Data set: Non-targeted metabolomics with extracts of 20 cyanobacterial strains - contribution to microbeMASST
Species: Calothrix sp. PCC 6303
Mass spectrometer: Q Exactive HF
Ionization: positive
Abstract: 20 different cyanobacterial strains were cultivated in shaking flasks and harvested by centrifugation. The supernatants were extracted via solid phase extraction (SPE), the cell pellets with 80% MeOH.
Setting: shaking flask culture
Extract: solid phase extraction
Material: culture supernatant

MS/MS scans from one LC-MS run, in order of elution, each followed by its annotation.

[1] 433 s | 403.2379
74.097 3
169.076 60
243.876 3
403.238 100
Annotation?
Ion formula C26H31N2O2+; adduct and structure open.

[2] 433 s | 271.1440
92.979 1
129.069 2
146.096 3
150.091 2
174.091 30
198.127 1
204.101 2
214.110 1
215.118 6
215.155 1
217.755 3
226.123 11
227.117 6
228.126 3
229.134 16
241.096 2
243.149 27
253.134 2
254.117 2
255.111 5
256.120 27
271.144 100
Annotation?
Ion formula C16H19N2O2+; adduct and structure open.

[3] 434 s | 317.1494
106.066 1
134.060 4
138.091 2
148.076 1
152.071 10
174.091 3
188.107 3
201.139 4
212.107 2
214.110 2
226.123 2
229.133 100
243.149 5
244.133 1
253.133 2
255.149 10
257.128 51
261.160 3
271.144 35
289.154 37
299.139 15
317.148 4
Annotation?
Ion C17H21N2O4+, likely [M+H]+ of C17H20N2O4; structure open. Class: Tetrapyrroles and derivatives.
Chance of each structure for C17H20N2O4 [M+H]+: CCC1=C(C)C(=O)NC1=Cc1[nH]c(C=O)c(CCC(=O)O)c1C (in silico), p=11% | CCC1=C(C)C(=Cc2[nH]c(C=O)c(CCC(=O)O)c2C)NC1=O (in silico), p=5% | something else, p=84%

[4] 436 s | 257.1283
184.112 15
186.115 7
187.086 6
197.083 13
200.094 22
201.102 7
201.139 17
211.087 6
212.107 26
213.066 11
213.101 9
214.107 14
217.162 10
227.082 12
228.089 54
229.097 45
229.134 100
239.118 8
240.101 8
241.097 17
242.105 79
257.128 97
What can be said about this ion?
Ion formula C15H17N2O2+; adduct and structure open. May be an in-source fragment.

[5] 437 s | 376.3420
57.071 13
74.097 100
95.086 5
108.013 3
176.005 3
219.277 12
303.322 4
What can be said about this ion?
Ion formula C21H46NO4+; adduct and structure open.

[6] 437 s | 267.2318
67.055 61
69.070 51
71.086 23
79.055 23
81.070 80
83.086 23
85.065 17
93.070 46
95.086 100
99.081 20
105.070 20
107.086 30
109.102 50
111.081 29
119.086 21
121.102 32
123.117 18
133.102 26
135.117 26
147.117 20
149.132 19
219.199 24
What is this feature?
Ion formula C17H31O2+; adduct and structure open.

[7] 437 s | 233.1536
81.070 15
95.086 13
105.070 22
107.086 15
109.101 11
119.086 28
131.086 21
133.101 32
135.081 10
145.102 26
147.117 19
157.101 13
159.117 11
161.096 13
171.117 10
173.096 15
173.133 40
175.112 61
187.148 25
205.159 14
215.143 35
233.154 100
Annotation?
Ion formula C15H21O2+; adduct and structure open.

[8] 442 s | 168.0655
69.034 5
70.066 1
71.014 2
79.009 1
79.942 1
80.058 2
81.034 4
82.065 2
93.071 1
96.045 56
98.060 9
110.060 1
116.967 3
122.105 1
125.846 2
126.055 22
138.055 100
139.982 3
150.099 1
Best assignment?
Ion formula C8H10NO3+; adduct and structure open. May be an in-source fragment.

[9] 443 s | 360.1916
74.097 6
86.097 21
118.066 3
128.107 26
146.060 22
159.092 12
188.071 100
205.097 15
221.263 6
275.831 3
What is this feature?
Ion C19H26N3O4+, likely [M+H]+ of C19H25N3O4; structure open. Class: Carboxylic acids and derivatives.

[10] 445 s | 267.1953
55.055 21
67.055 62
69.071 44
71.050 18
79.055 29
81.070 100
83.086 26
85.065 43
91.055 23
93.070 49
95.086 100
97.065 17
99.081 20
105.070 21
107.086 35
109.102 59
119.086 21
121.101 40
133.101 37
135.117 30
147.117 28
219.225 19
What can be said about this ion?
Ion formula C16H27O3+; adduct and structure open.

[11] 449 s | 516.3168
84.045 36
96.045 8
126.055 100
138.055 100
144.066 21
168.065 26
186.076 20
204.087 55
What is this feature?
Ion formula C26H46NO9+; adduct and structure open. Class: Organooxygen compounds.

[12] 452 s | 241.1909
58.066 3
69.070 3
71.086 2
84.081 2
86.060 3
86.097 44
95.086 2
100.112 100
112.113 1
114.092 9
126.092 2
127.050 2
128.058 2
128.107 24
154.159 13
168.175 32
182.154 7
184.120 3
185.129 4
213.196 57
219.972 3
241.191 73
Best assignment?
Ion formula C13H25N2O2+; adduct and structure open.
